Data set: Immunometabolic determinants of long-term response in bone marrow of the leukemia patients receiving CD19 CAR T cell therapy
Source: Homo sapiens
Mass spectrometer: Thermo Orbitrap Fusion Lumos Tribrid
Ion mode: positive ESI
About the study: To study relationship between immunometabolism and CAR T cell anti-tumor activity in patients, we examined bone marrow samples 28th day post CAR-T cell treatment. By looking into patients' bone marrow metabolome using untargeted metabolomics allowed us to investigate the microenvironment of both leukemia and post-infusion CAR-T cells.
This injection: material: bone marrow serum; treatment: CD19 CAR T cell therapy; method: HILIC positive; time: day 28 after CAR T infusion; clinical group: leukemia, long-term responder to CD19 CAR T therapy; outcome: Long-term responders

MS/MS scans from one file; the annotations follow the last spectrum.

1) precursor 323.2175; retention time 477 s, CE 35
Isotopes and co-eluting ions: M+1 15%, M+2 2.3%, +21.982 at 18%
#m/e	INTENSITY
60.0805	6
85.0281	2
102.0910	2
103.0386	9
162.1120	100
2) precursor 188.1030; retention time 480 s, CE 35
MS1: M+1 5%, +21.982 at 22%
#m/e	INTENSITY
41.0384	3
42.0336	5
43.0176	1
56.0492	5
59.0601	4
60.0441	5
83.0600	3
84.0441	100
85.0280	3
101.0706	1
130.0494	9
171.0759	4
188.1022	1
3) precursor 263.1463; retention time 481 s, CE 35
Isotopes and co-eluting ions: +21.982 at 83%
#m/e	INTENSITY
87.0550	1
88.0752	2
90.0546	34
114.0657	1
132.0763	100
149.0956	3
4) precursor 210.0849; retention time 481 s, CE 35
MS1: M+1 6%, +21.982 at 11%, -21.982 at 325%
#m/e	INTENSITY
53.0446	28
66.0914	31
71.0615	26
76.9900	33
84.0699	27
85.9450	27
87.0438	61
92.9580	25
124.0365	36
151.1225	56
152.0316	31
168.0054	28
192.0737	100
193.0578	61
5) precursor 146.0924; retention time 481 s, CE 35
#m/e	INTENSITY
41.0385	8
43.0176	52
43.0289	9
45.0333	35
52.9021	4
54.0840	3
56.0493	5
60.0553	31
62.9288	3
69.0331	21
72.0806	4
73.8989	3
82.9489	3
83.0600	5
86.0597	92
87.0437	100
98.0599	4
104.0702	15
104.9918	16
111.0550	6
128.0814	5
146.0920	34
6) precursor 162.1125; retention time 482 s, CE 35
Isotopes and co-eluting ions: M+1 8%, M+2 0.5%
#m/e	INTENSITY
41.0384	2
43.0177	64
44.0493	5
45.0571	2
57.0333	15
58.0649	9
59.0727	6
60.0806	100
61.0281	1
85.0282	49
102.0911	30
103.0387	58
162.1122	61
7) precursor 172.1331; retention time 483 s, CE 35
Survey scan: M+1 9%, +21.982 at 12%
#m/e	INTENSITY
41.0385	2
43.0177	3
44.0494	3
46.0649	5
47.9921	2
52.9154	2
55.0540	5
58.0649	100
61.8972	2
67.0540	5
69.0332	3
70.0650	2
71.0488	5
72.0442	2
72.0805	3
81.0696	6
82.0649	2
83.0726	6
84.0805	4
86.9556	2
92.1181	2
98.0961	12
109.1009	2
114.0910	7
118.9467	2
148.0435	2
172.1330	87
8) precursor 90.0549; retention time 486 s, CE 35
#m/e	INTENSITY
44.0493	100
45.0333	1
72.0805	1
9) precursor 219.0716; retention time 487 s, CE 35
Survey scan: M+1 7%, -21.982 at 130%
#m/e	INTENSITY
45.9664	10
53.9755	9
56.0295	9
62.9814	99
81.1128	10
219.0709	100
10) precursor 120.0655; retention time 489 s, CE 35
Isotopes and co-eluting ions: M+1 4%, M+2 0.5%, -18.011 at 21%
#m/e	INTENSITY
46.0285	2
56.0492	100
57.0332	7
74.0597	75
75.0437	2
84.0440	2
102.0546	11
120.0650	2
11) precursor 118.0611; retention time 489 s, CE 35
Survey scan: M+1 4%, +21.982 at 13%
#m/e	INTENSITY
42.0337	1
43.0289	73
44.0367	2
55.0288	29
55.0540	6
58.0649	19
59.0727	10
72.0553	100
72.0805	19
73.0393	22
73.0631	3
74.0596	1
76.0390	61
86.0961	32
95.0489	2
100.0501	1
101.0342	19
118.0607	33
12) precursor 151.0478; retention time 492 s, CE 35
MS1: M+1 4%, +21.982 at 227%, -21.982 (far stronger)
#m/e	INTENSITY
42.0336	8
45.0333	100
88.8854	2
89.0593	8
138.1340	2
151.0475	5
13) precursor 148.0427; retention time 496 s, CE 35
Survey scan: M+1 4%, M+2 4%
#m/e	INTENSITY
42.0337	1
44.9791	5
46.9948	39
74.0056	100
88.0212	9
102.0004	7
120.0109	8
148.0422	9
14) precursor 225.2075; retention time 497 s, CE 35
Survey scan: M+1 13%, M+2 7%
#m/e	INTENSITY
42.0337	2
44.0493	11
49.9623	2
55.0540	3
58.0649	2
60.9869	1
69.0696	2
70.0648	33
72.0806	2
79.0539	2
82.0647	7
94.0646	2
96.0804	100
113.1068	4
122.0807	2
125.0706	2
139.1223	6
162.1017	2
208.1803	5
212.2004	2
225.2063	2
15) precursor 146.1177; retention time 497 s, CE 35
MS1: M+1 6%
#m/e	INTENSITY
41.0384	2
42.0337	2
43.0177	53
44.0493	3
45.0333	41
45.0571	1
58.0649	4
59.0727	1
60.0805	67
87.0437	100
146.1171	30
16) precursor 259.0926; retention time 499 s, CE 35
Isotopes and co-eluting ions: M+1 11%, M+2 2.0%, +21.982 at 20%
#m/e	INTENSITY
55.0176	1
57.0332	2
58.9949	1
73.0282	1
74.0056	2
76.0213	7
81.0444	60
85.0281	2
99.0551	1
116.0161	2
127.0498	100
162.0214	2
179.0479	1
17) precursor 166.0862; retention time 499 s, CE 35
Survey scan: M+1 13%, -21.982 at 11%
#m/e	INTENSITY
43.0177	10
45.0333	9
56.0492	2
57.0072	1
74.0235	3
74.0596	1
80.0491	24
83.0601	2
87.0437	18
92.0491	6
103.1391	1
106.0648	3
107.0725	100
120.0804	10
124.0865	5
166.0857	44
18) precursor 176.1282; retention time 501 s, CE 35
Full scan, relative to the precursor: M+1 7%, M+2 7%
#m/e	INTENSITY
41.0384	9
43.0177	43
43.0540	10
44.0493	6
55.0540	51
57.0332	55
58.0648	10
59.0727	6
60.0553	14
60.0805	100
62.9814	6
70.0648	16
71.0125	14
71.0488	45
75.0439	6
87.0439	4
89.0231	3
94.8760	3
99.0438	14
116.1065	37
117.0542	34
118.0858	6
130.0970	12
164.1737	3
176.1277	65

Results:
1 (323.2175): Main product ions: 162.1120 C7H16NO3+, 103.0386 C4H7O3+, 60.0805 C3H10N+. Ion formula C14H31N2O6+; adduct and structure open.
2 (188.1030): Likely formula C7H13N3O3 ([M+H]+, ion C7H14N3O3+). Class: Carboxylic acids and derivatives.
Possible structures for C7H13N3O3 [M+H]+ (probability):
- 16% CC(=N)NC(=O)CCC(N)C(=O)O (in silico)
- 6% 5-amino-2-(1-aminoethylideneamino)-5-oxopentanoic acid, CC(N)=NC(CCC(N)=O)C(=O)O
- 5% N-acetyl-2-aminopentanediamide, CC(=O)NC(=O)C(N)CCC(N)=O
- 4% CC(=O)NC(CCC(=N)N)C(=O)O (in silico)
- 69% something else
3 (263.1463): Ion formula C8H19N6O4+; adduct and structure open. Class: Carboxylic acids and derivatives.
4 (210.0849): Likely formula C7H13N3O3 ([M+Na]+, ion C7H13N3NaO3+). Class: Carboxylic acids and derivatives. Another ion of the same compound would help confirm this.
5 (146.0924): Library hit: 4-guanidinobutanoic acid; C5H11N3O2; [M+H]+; N=C(N)NCCCC(=O)O. Isomers are not excluded. Class: Carboxylic acids and derivatives.
6 (162.1125): Ion formula C7H16NO3+; adduct and structure open. Class: Organonitrogen compounds.
7 (172.1331): Main product ions: 114.0910 C6H12NO+, 98.0961 C6H12N+, 81.0696 C6H9+, 67.0540 C5H7+, 58.0649 C3H8N+, 46.0649 C2H8N+. Ion formula C9H18NO2+; adduct and structure open.
8 (90.0549): Ion formula C3H8NO2+; adduct and structure open. May be an in-source fragment.
9 (219.0716): No confident match or formula.
10 (120.0655): Main product ions: 102.0546 C4H8NO2+, 74.0597 C3H8NO+, 56.0492 C3H6N+. Likely formula C4H9NO3 ([M+H]+, ion C4H10NO3+).
Possible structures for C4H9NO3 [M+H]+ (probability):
- 14% threonine, CC(O)C(N)C(=O)O
- 86% something else
11 (118.0611): Likely formula C3H7N3O2 ([M+H]+, ion C3H8N3O2+). Class: Carboxylic acids and derivatives.
12 (151.0478): Ion formula C5H8N2NaO2+; adduct and structure open. Another ion of the same compound would help confirm this.
13 (148.0427): Peaks explained: 120.0109 C3H6NO2S+, 102.0004 C3H4NOS+, 88.0212 C3H6NS+, 74.0056 C2H4NS+, 46.9948 CH3S+, 44.9791 CHS+. Ion formula C5H10NO2S+; adduct and structure open. Class: Carboxylic acids and derivatives.
14 (225.2075): Likely formula C12H24N4 ([M+H]+, ion C12H25N4+).
Possible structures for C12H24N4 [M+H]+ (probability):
- 16% CC1CC2NC(C)NC3NC(C)CC(N1)C23
- 8% 5,12-dimethyl-1,4,8,11-tetrazacyclotetradeca-4,11-diene, CC1=NCCNCCC(C)=NCCNCC1
- 7% CC1CC2NC(C)CC3NC(C)CC(N1)N32
- 69% something else
15 (146.1177): Likely formula C7H16NO2 ([M]+, ion C7H16NO2+).
Possible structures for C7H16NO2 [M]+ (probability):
- 37% Deoxycarnitine, C[N+](C)(C)CCCC(=O)O
- 10% Acetylcholine, CC(=O)OCC[N+](C)(C)C
- 53% something else
16 (259.0926): Peaks explained: 127.0498 C5H7N2O2+, 81.0444 C4H5N2+. Likely formula C10H14N2O6 ([M+H]+, ion C10H15N2O6+).
Possible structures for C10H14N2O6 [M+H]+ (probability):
- 27% Imidazoleacetic acid riboside, O=C(O)Cc1cn(C2OC(CO)C(O)C2O)cn1
- 73% something else
17 (166.0862): Ion formula C9H12NO2+; adduct and structure open.
Possible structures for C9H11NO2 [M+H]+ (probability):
- 6% 3-(6-methyl-3-pyridinyl)propanoic acid, Cc1ccc(CCC(=O)O)cn1
- 4% 3-(5-methyl-3-pyridinyl)propanoic acid, Cc1cncc(CCC(=O)O)c1
- 90% something else
18 (176.1282): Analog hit: Carnitine | C[N+](C)(C)CC(O)CC(=O)[O-] | [M+H]+ | delta +14.0157 | +CH2. Likely C8H17NO3, observed as [M+H]+. Treat the relationship as a lead only.
